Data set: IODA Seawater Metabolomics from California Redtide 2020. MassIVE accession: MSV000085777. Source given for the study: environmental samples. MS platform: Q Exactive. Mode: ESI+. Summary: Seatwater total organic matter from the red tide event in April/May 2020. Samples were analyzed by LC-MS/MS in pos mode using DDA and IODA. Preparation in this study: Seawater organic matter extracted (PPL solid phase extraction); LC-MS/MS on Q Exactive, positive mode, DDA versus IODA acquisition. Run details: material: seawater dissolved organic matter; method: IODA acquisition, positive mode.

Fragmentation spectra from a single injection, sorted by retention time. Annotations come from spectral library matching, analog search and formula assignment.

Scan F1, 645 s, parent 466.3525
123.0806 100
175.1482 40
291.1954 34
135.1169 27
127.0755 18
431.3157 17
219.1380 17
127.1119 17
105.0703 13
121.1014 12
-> Best ion formula, uncertain: C27H48NO5+.
Assigned peaks: 105.0703 C8H9+ | 123.0806 C8H11O+ | 127.0755 C7H11O2+ | 127.1119 C8H15O+ | 135.1169 C10H15+ | 175.1482 C13H19+ | 219.1380 C14H19O2+ | 291.1954 C18H27O3+ | 431.3157 C27H43O4+ (loss of H2O + NH3)

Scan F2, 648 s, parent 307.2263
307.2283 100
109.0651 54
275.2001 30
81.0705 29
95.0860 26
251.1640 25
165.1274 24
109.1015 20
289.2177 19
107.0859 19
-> The ion is C19H31O3+.
Assigned peaks: 81.0705 C6H9+ | 95.0860 C7H11+ | 107.0859 C8H11+ | 109.0651 C7H9O+ | 109.1015 C8H13+ | 165.1274 C11H17O+ | 251.1640 C15H23O3+ (loss of C4H8) | 275.2001 C18H27O2+ (loss of CH4O) | 307.2283 C19H31O3+ precursor

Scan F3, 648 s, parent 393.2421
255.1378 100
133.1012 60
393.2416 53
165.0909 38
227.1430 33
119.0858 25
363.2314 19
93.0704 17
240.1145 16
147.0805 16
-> The ion is C26H33O3+.
Assigned peaks: 93.0704 C7H9+ | 119.0858 C9H11+ | 147.0805 C10H11O+ | 165.0909 C10H13O2+ | 227.1430 C16H19O+ | 240.1145 C16H16O2+• | 255.1378 C17H19O2+ | 363.2314 C25H31O2+ (loss of CH2O) | 393.2416 C26H33O3+ precursor

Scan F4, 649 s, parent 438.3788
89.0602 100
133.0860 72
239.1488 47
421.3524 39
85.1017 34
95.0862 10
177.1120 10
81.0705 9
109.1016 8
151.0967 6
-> C23H52NO6+; most likely C23H48O6 as [M+NH4]+. No structure assigned. Likely class: Organooxygen compounds.
Assigned peaks: 81.0705 C6H9+ | 85.1017 C6H13+ | 95.0862 C7H11+ | 109.1016 C8H13+ | 151.0967 C6H15O4+ | 239.1488 C10H23O6+ | 421.3524 C23H49O6+ (loss of NH3)
Chance of each structure for C23H48O6 [M+NH4]+: 2-[2-[2-[2-(2-tridecoxyethoxy)ethoxy]ethoxy]ethoxy]ethanol, CCCCCCCCCCCCCOCCOCCOCCOCCOCCO (0.30) | none of these (0.70)

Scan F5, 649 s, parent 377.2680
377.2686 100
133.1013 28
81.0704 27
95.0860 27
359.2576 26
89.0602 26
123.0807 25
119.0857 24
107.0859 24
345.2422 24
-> C23H37O4+; most likely C23H36O4 as [M+H]+. No structure assigned.
Assigned peaks: 81.0704 C6H9+ | 95.0860 C7H11+ | 107.0859 C8H11+ | 119.0857 C9H11+ | 123.0807 C8H11O+ | 345.2422 C22H33O3+ (loss of CH4O) | 359.2576 C23H35O3+ (loss of H2O) | 377.2686 C23H37O4+ precursor

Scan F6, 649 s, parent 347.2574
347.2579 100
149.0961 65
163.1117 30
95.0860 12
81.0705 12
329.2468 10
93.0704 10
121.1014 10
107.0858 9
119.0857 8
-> The ion is C22H35O3+.
Assigned peaks: 81.0705 C6H9+ | 93.0704 C7H9+ | 95.0860 C7H11+ | 107.0858 C8H11+ | 119.0857 C9H11+ | 149.0961 C10H13O+ | 163.1117 C11H15O+ | 329.2468 C22H33O2+ (loss of H2O) | 347.2579 C22H35O3+ precursor

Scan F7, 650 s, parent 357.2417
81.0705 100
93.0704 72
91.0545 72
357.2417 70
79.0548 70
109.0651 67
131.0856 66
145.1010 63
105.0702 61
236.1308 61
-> The ion is C23H33O3+.
Assigned peaks: 79.0548 C6H7+ | 81.0705 C6H9+ | 91.0545 C7H7+ | 93.0704 C7H9+ | 105.0702 C8H9+ | 109.0651 C7H9O+ | 357.2417 C23H33O3+ precursor

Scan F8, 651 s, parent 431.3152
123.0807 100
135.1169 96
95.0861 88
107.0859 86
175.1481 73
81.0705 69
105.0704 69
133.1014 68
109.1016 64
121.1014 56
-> The ion is C27H43O4+.
Assigned peaks: 81.0705 C6H9+ | 95.0861 C7H11+ | 105.0704 C8H9+ | 107.0859 C8H11+ | 109.1016 C8H13+ | 123.0807 C8H11O+ | 135.1169 C10H15+ | 175.1481 C13H19+

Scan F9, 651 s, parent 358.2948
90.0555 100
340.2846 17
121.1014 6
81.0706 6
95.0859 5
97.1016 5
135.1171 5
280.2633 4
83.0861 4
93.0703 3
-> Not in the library, but it fragments like 2-(3-hydroxyheptadecanamido)acetic acid (CCCCCCCCCCCCCCC(O)CC(=O)NCC(=O)O) offset by +14.0157 = +CH2. That gives C20H39NO4 ([M+H]+). Probably one more CH2 (methylated form or homolog); the site is not known. Treat the relationship as a lead only.
Assigned peaks: 81.0706 C6H9+ | 83.0861 C6H11+ | 90.0555 C3H8NO2+ | 93.0703 C7H9+ | 95.0859 C7H11+ | 97.1016 C7H13+ | 135.1171 C10H15+ | 280.2633 C18H34NO+ (loss of C2H6O3) | 340.2846 C20H38NO3+ (loss of H2O)

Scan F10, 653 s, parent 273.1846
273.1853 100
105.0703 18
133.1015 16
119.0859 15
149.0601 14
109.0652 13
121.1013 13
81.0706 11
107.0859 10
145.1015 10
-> The ion is C18H25O2+.
Assigned peaks: 81.0706 C6H9+ | 105.0703 C8H9+ | 107.0859 C8H11+ | 109.0652 C7H9O+ | 119.0859 C9H11+ | 149.0601 C9H9O2+ | 273.1853 C18H25O2+ precursor

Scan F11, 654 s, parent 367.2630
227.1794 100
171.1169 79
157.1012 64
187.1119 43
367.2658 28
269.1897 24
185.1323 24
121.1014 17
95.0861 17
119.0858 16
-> Best ion formula, uncertain: C25H35O2+.
Assigned peaks: 95.0861 C7H11+ | 119.0858 C9H11+ | 157.1012 C12H13+ | 171.1169 C13H15+ | 185.1323 C14H17+ | 187.1119 C13H15O+ | 227.1794 C17H23+ | 269.1897 C19H25O+ (loss of C6H10O) | 367.2658 C25H35O2+ precursor

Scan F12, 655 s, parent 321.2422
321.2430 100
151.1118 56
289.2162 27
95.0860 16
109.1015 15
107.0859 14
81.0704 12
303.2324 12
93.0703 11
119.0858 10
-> The ion is C20H33O3+.
Assigned peaks: 81.0704 C6H9+ | 93.0703 C7H9+ | 95.0860 C7H11+ | 107.0859 C8H11+ | 109.1015 C8H13+ | 119.0858 C9H11+ | 151.1118 C10H15O+ | 289.2162 C19H29O2+ (loss of CH4O) | 303.2324 C20H31O2+ (loss of H2O) | 321.2430 C20H33O3+ precursor
Chance of each structure for C20H32O3 [M+H]+: 11-(3,4-dimethyl-5-propylfuran-2-yl)undec-10-enoic acid, CCCc1oc(C=CCCCCCCCCC(=O)O)c(C)c1C (0.14) | none of these (0.86)

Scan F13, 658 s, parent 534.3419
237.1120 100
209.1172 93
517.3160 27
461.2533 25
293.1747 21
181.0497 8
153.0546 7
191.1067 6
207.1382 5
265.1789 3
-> C30H48NO7+; most likely C30H44O7 as [M+NH4]+. No structure assigned.
Assigned peaks: 153.0546 C8H9O3+ | 181.0497 C9H9O4+ | 191.1067 C12H15O2+ | 207.1382 C13H19O2+ | 209.1172 C12H17O3+ | 237.1120 C13H17O4+ | 293.1747 C17H25O4+ | 461.2533 C26H37O7+ (loss of C4H11N) | 517.3160 C30H45O7+ (loss of NH3)

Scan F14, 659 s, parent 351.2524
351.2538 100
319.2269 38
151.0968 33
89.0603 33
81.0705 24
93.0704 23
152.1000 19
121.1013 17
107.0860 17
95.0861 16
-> C21H35O4+; most likely C21H34O4 as [M+H]+. No structure assigned.
Assigned peaks: 81.0705 C6H9+ | 93.0704 C7H9+ | 95.0861 C7H11+ | 107.0860 C8H11+ | 151.0968 C6H15O4+ | 319.2269 C20H31O3+ (loss of CH4O) | 351.2538 C21H35O4+ precursor

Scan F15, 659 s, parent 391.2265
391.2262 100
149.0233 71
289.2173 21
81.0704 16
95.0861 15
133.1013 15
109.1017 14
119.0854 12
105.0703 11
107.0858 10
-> Best ion formula, uncertain: C26H31O3+.
Assigned peaks: 81.0704 C6H9+ | 95.0861 C7H11+ | 105.0703 C8H9+ | 107.0858 C8H11+ | 109.1017 C8H13+ | 119.0854 C9H11+ | 149.0233 C8H5O3+ | 391.2262 C26H31O3+ precursor

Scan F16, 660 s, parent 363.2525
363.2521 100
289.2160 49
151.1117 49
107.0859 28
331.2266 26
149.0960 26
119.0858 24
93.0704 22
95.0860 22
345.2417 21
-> The ion is C22H35O4+.
Assigned peaks: 93.0704 C7H9+ | 95.0860 C7H11+ | 107.0859 C8H11+ | 119.0858 C9H11+ | 149.0960 C10H13O+ | 151.1117 C10H15O+ | 289.2160 C19H29O2+ (loss of C3H6O2) | 331.2266 C21H31O3+ (loss of CH4O) | 345.2417 C22H33O3+ (loss of H2O) | 363.2521 C22H35O4+ precursor

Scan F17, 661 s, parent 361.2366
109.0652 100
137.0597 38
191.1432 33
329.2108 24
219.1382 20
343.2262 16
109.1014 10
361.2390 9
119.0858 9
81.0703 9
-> The ion is C22H33O4+.
Assigned peaks: 81.0703 C6H9+ | 109.0652 C7H9O+ | 109.1014 C8H13+ | 119.0858 C9H11+ | 137.0597 C8H9O2+ | 191.1432 C13H19O+ | 219.1382 C14H19O2+ | 329.2108 C21H29O3+ (loss of CH4O) | 343.2262 C22H31O3+ (loss of H2O) | 361.2390 C22H33O4+ precursor

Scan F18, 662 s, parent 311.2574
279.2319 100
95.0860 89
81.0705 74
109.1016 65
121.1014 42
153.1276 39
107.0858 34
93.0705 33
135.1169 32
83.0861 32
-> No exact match. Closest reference: 8-hydroxy-8-(3-octyloxiran-2-yl)octanoic acid, CCCCCCCCC1OC1C(O)CCCCCCC(=O)O ([M+H-H2O]+ 297.2424), shifted by +14.0157 (+CH2). That gives C19H35O3+. The link is tentative.
Assigned peaks: 81.0705 C6H9+ | 83.0861 C6H11+ | 93.0705 C7H9+ | 95.0860 C7H11+ | 107.0858 C8H11+ | 109.1016 C8H13+ | 135.1169 C10H15+ | 279.2319 C18H31O2+ (loss of CH4O)

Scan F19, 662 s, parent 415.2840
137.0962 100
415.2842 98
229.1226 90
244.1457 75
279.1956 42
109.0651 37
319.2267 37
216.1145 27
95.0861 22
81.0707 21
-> The ion is C26H39O4+.
Assigned peaks: 81.0707 C6H9+ | 95.0861 C7H11+ | 109.0651 C7H9O+ | 137.0962 C9H13O+ | 216.1145 C14H16O2+• | 229.1226 C15H17O2+ | 244.1457 C16H20O2+• | 279.1956 C17H27O3+ | 319.2267 C20H31O3+ (loss of C6H8O) | 415.2842 C26H39O4+ precursor

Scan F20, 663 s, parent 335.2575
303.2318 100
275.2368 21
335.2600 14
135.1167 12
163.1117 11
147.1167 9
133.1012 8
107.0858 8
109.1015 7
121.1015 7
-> C21H35O3+; most likely C21H34O3 as [M+H]+. No structure assigned.
Assigned peaks: 107.0858 C8H11+ | 109.1015 C8H13+ | 135.1167 C10H15+ | 147.1167 C11H15+ | 163.1117 C11H15O+ | 275.2368 C19H31O+ (loss of C2H4O2) | 303.2318 C20H31O2+ (loss of CH4O) | 335.2600 C21H35O3+ precursor

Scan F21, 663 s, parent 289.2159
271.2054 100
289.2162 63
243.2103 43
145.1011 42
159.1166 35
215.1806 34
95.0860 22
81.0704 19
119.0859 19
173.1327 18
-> The ion is C19H29O2+. Possibly an in-source product of F16.
Assigned peaks: 81.0704 C6H9+ | 95.0860 C7H11+ | 119.0859 C9H11+ | 159.1166 C12H15+ | 173.1327 C13H17+ | 215.1806 C16H23+ (loss of C3H6O2) | 243.2103 C18H27+ (loss of CH2O2) | 271.2054 C19H27O+ (loss of H2O) | 289.2162 C19H29O2+ precursor

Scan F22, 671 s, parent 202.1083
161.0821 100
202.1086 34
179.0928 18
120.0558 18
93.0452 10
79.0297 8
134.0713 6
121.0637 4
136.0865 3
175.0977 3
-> The ion is C10H12N5+.
Assigned peaks: 79.0297 C4H3N2+ | 93.0452 C5H5N2+ | 120.0558 C6H6N3+ (loss of C4H6N2) | 134.0713 C7H8N3+ (loss of C3H4N2) | 161.0821 C8H9N4+ (loss of C2H3N) | 202.1086 C10H12N5+ precursor

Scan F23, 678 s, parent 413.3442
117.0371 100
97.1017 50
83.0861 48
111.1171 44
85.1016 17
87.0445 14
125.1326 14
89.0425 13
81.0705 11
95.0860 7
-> C25H49O2S+; most likely C25H48O2S as [M+H]+. No structure assigned. Likely class: Fatty Acyls.
Assigned peaks: 81.0705 C6H9+ | 83.0861 C6H11+ | 85.1016 C6H13+ | 87.0445 C4H7O2+ | 89.0425 C4H9S+ | 95.0860 C7H11+ | 97.1017 C7H13+ | 111.1171 C8H15+ | 117.0371 C5H9OS+ | 125.1326 C9H17+
Chance of each structure for C25H48O2S [M+H]+: CSCCCC(=O)OCC=C(C)CCCC(C)CCCC(C)CCCC(C)C (in silico) (0.16) | none of these (0.84)

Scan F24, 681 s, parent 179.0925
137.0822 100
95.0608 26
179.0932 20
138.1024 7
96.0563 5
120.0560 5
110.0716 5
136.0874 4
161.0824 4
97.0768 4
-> The ion is C8H11N4O+.
Assigned peaks: 95.0608 C5H7N2+ (loss of C3H4N2O) | 96.0563 C4H6N3+ (loss of C4H5NO) | 97.0768 C5H9N2+ (loss of C3H2N2O) | 110.0716 C5H8N3+ (loss of C3H3NO) | 120.0560 C6H6N3+ (loss of C2H5NO) | 136.0874 C7H10N3+ (loss of HNCO) | 137.0822 C6H9N4+ (loss of C2H2O) | 161.0824 C8H9N4+ (loss of H2O) | 179.0932 C8H11N4O+ precursor

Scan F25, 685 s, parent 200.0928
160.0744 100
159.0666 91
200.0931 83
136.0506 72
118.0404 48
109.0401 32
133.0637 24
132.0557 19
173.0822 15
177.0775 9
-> The ion is C10H10N5+.
Assigned peaks: 118.0404 C6H4N3+ (loss of C4H6N2) | 132.0557 C7H6N3+ (loss of C3H4N2) | 133.0637 C7H7N3+• | 159.0666 C8H7N4+ (loss of C2H3N) | 160.0744 C8H8N4+• | 173.0822 C9H9N4+ (loss of HCN) | 200.0931 C10H10N5+ precursor

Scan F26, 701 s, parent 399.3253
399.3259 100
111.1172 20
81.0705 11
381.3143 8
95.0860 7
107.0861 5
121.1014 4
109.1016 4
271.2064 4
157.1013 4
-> The ion is C27H43O2+. Likely class: Steroids and steroid derivatives.
Assigned peaks: 81.0705 C6H9+ | 95.0860 C7H11+ | 107.0861 C8H11+ | 109.1016 C8H13+ | 111.1172 C8H15+ | 157.1013 C12H13+ | 271.2064 C19H27O+ | 381.3143 C27H41O+ (loss of H2O) | 399.3259 C27H43O2+ precursor

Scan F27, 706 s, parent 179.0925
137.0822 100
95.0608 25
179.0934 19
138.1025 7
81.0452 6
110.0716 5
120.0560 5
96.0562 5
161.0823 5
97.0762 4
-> The ion is C8H11N4O+.
Assigned peaks: 81.0452 C4H5N2+ (loss of C4H6N2O) | 95.0608 C5H7N2+ (loss of C3H4N2O) | 96.0562 C4H6N3+ (loss of C4H5NO) | 97.0762 C5H9N2+ (loss of C3H2N2O) | 110.0716 C5H8N3+ (loss of C3H3NO) | 120.0560 C6H6N3+ (loss of C2H5NO) | 137.0822 C6H9N4+ (loss of C2H2O) | 161.0823 C8H9N4+ (loss of H2O) | 179.0934 C8H11N4O+ precursor

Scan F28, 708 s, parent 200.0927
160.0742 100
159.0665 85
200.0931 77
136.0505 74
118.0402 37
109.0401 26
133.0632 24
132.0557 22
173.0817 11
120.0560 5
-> The ion is C10H10N5+.
Assigned peaks: 118.0402 C6H4N3+ (loss of C4H6N2) | 120.0560 C6H6N3+ (loss of C4H4N2) | 132.0557 C7H6N3+ (loss of C3H4N2) | 133.0632 C7H7N3+• | 159.0665 C8H7N4+ (loss of C2H3N) | 160.0742 C8H8N4+• | 173.0817 C9H9N4+ (loss of HCN) | 200.0931 C10H10N5+ precursor

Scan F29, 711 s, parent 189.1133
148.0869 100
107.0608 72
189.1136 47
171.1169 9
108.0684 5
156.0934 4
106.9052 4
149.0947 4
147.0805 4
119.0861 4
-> The ion is C10H13N4+.
Assigned peaks: 107.0608 C6H7N2+ (loss of C4H6N2) | 148.0869 C8H10N3+ (loss of C2H3N) | 189.1136 C10H13N4+ precursor

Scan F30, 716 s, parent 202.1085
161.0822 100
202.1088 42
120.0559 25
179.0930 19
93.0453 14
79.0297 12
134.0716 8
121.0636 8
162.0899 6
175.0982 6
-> The ion is C10H12N5+.
Assigned peaks: 79.0297 C4H3N2+ | 93.0453 C5H5N2+ | 120.0559 C6H6N3+ (loss of C4H6N2) | 134.0716 C7H8N3+ (loss of C3H4N2) | 161.0822 C8H9N4+ (loss of C2H3N) | 175.0982 C9H11N4+ (loss of HCN) | 202.1088 C10H12N5+ precursor

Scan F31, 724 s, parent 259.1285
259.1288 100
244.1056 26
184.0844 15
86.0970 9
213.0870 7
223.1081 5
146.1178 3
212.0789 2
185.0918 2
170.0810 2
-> C11H19N2O5+; most likely C11H18N2O5 as [M+H]+. No structure assigned.
Assigned peaks: 86.0970 C5H12N+ | 146.1178 C7H16NO2+ | 170.0810 C8H12NO3+ (loss of C3H7NO2) | 184.0844 C8H12N2O3+• | 185.0918 C8H13N2O3+ (loss of C3H6O2) | 213.0870 C9H13N2O4+ (loss of C2H6O) | 223.1081 C11H15N2O3+ (loss of 2 H2O) | 244.1056 C10H16N2O5+• | 259.1288 C11H19N2O5+ precursor
Chance of each structure for C11H18N2O5 [M+H]+: aplysiapalythine C, CN=C1CC(O)(CO)CC(NCC(=O)O)=C1OC (0.29) | COC1=C(NC=C(O)CO)CC(O)(CO)CC1=N (in silico) (0.06) | none of these (0.65)

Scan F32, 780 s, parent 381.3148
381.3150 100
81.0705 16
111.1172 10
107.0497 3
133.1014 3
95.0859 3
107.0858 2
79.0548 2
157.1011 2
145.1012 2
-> The ion is C27H41O+.
Assigned peaks: 79.0548 C6H7+ | 81.0705 C6H9+ | 95.0859 C7H11+ | 107.0497 C7H7O+ | 107.0858 C8H11+ | 111.1172 C8H15+ | 157.1011 C12H13+ | 381.3150 C27H41O+ precursor

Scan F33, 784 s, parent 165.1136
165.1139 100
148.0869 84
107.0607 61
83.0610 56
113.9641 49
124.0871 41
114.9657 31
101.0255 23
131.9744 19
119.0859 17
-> The ion is C8H13N4+.
Assigned peaks: 83.0610 C4H7N2+ (loss of C4H6N2) | 107.0607 C6H7N2+ (loss of C2H6N2) | 124.0871 C6H10N3+ (loss of C2H3N) | 148.0869 C8H10N3+ (loss of NH3) | 165.1139 C8H13N4+ precursor

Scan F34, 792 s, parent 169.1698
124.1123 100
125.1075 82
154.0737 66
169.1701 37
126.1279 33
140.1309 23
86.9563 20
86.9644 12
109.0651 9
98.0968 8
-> C10H21N2+; most likely C10H20N2 as [M+H]+. No structure assigned.
Assigned peaks: 98.0968 C6H12N+ (loss of C4H9N) | 124.1123 C8H14N+ (loss of C2H7N) | 125.1075 C7H13N2+ (loss of C3H8) | 126.1279 C8H16N+ (loss of C2H5N) | 169.1701 C10H21N2+ precursor

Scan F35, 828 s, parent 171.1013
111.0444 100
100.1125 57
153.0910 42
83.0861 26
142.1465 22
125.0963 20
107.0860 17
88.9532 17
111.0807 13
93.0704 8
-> C9H15O3+; most likely C9H14O3 as [M+H]+. No structure assigned.
Assigned peaks: 83.0861 C6H11+ (loss of C3H4O3) | 93.0704 C7H9+ (loss of C2H6O3) | 107.0860 C8H11+ (loss of CH2O2 + H2O) | 111.0444 C6H7O2+ (loss of C3H8O) | 111.0807 C7H11O+ (loss of C2H4O2) | 125.0963 C8H13O+ (loss of CH2O2) | 153.0910 C9H13O2+ (loss of H2O)
Chance of each structure for C9H14O3 [M+H]+: 4-hydroxybut-2-enyl 2-methylbut-2-enoate, CC=C(C)C(=O)OCC=CCO (0.17) | 3-Hexenyl pyruvate, CCC=CCCOC(=O)C(C)=O (0.05) | none of these (0.78)

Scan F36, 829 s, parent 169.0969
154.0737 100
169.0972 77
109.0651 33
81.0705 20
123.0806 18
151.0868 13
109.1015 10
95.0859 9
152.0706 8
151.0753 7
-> C8H13N2O2+; most likely C8H12N2O2 as [M+H]+. No structure assigned.
Assigned peaks: 81.0705 C6H9+ (loss of C2H4N2O2) | 95.0859 C7H11+ (loss of CH2N2O2) | 109.0651 C7H9O+ (loss of CH4N2O) | 151.0868 C8H11N2O+ (loss of H2O) | 152.0706 C8H10NO2+ (loss of NH3) | 154.0737 C7H10N2O2+• | 169.0972 C8H13N2O2+ precursor

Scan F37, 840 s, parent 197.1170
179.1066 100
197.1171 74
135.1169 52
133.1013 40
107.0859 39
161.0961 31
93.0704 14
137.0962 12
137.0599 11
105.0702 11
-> Neutral formula C11H16O3 ([M+H]+); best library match Loliolide, SMILES CC1(C)CC(O)CC2(C)OC(=O)C=C12.
Assigned peaks: 93.0704 C7H9+ | 105.0702 C8H9+ (loss of C3H8O3) | 107.0859 C8H11+ (loss of C3H6O3) | 135.1169 C10H15+ (loss of CH2O3) | 137.0599 C8H9O2+ (loss of C3H8O) | 137.0962 C9H13O+ (loss of C2H4O2) | 161.0961 C11H13O+ (loss of 2 H2O) | 179.1066 C11H15O2+ (loss of H2O) | 197.1171 C11H17O3+ precursor

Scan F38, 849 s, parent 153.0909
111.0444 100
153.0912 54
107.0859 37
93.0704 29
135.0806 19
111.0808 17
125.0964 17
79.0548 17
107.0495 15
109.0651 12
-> C9H13O2+; most likely C9H12O2 as [M+H]+. No structure assigned.
Assigned peaks: 79.0548 C6H7+ (loss of C3H6O2) | 93.0704 C7H9+ (loss of C2H4O2) | 107.0495 C7H7O+ (loss of C2H6O) | 107.0859 C8H11+ (loss of CH2O2) | 109.0651 C7H9O+ (loss of C2H4O) | 111.0444 C6H7O2+ (loss of C3H6) | 111.0808 C7H11O+ (loss of C2H2O) | 125.0964 C8H13O+ (loss of CO) | 153.0912 C9H13O2+ precursor
Chance of each structure for C9H12O2 [M+H]+: 2-Isopropyl-1,4-benzenediol, CC(C)c1cc(O)ccc1O (0.07) | 4-butylcyclopent-4-ene-1,3-dione, CCCCC1=CC(=O)CC1=O (0.07) | 3-butylidene-5-methylfuran-2-one, CCCC=C1C=C(C)OC1=O (0.05) | none of these (0.81)

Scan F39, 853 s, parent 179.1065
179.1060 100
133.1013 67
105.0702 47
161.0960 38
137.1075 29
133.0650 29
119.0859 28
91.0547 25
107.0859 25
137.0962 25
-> The ion is C11H15O2+.
Assigned peaks: 91.0547 C7H7+ (loss of C4H8O2) | 105.0702 C8H9+ (loss of C3H6O2) | 107.0859 C8H11+ (loss of C3H4O2) | 119.0859 C9H11+ (loss of C2H4O2) | 133.0650 C9H9O+ (loss of C2H6O) | 137.0962 C9H13O+ (loss of C2H2O) | 161.0960 C11H13O+ (loss of H2O) | 179.1060 C11H15O2+ precursor

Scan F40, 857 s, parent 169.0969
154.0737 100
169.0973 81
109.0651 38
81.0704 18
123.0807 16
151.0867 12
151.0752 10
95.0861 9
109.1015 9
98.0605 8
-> C8H13N2O2+; most likely C8H12N2O2 as [M+H]+. No structure assigned.
Assigned peaks: 81.0704 C6H9+ (loss of C2H4N2O2) | 95.0861 C7H11+ (loss of CH2N2O2) | 98.0605 C5H8NO+ (loss of C3H5NO) | 109.0651 C7H9O+ (loss of CH4N2O) | 151.0867 C8H11N2O+ (loss of H2O) | 154.0737 C7H10N2O2+• | 169.0973 C8H13N2O2+ precursor
